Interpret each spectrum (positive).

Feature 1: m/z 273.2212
40-100% at m/z 201.163 [C15H21+ loss of C4H8O], 258.198, 273.221 [C19H29O+ (precursor)].
10-40% at m/z 97.066, 107.085 [C8H11+ loss of C11H18O], 111.081 [C7H11O+ loss of C12H18], 119.087, 123.080 [C8H11O+ loss of C11H18], 131.086 [C10H11+ loss of C9H18O], 135.080 [C9H11O+ loss of C10H18], 145.101 [C11H13+ loss of C8H16O], 149.095 [C10H13O+ loss of C9H16], 159.119, 161.097 [C11H13O+ loss of C8H16], 163.111 [C11H15O+ loss of C8H14], 171.115, 188.120, 189.125 [C13H17O+ loss of C6H12], 189.162 [C14H21+ loss of C5H8O], 215.141 [C15H19O+ loss of C4H10], 245.186, 259.200.
Annotation: The ion is C19H29O+. Estimated probability 0.99. tR 163 s.

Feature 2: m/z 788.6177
40-100% at m/z 184.074.
10-40% at m/z 185.077, 605.556 [C36H78O4P+ loss of C8H9NO4].
0-10% at m/z 109.108, 111.117, 146.920, 149.133, 150.142, 339.296, 341.312, 349.791, 352.284, 357.075, 527.353, 541.779, 603.534, 604.529 [C38H70NO4+ loss of C6H17O4P], 606.555, 606.779, 695.261, 786.612, 788.624.
Annotation: PC 36:1, C44H86NO8P, [M+H]+; phosphatidylcholine by its class-specific fragments. tR 174 s.

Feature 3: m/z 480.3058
40-100% at m/z 339.287 [C21H39O3+ loss of C2H8NO4P].
10-40% at m/z 98.982, 308.291, 340.288.
0-10% at m/z 97.062, 97.990, 100.085, 107.084, 135.144, 139.115, 237.049, 245.004, 245.101, 266.849, 294.245, 312.847, 318.767, 337.985, 341.299, 356.331, 431.726, 462.289.
Annotation: Fragments are those of a lysophosphatidylethanolamine. Mass fits LPE 18:1, C23H46NO7P, as [M+H]+. tR 136 s.

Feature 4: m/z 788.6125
40-100% at m/z 184.074 [C5H15NO4P+].
10-40% at m/z 137.927, 168.094, 178.914, 186.079, 187.118, 200.149, 236.111, 310.913, 338.179, 352.280, 460.673, 481.209, 583.719, 604.552, 605.549 [C39H73O4+ loss of C5H14NO4P], 606.555.
0-10% at m/z 183.161, 227.162 [C13H23O3+], 247.109, 496.999, 545.797.
Annotation: phosphatidylcholine; PC 36:1; C44H86NO8P; [M+H]+. tR 207 s.

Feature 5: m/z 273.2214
40-100% at m/z 258.198, 273.222 [C19H29O+ (precursor)].
10-40% at m/z 97.065 [C6H9O+ loss of C13H20], 105.073, 107.083, 111.082, 119.086 [C9H11+ loss of C10H18O], 121.065 [C8H9O+ loss of C11H20], 133.101 [C10H13+ loss of C9H16O], 135.088, 143.084 [C11H11+ loss of C8H18O], 147.117 [C11H15+ loss of C8H14O], 149.096 [C10H13O+ loss of C9H16], 159.112, 163.110 [C11H15O+ loss of C8H14], 171.118 [C13H15+ loss of C6H14O], 188.120, 189.164 [C14H21+ loss of C5H8O], 201.166, 203.144 [C14H19O+ loss of C5H10], 215.142 [C15H19O+ loss of C4H10], 259.200.
Annotation: C19H29O+; most likely C19H28O as [M+H]+. No structure assigned. Estimated probability 0.91. tR 1122 s.

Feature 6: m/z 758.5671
40-100% at m/z 184.072 [C5H15NO4P+].
10-40% at m/z 185.075, 755.451, 756.456.
0-10% at m/z 56.035, 136.976, 138.048, 168.034, 169.998, 187.145, 197.188, 265.953, 299.134, 304.270, 339.218, 339.287 [C21H39O3+], 447.794, 485.181, 496.337, 544.743, 670.977, 702.010.
Annotation: phosphatidylcholine; PC 34:2; C42H80NO8P; [M+H]+. tR 151 s.

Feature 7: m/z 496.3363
40-100% at m/z 184.072 [C5H15NO4P+].
10-40% at m/z 104.107 [C5H14NO+], 478.337.
0-10% at m/z 109.929, 166.062 [C5H13NO3P+], 187.006, 196.861, 213.056, 245.060, 246.878, 247.172, 250.857, 258.317, 283.030, 332.979, 340.658, 348.028, 397.187, 411.125, 416.863, 456.531, 479.371.
Annotation: Lipid: LPC 16:0 (C24H50NO7P, [M+H]+). tR 133 s.

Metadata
MS platform: maXis
Method: aqueous extract, maXis
Run type: blank
Title: Human dataset
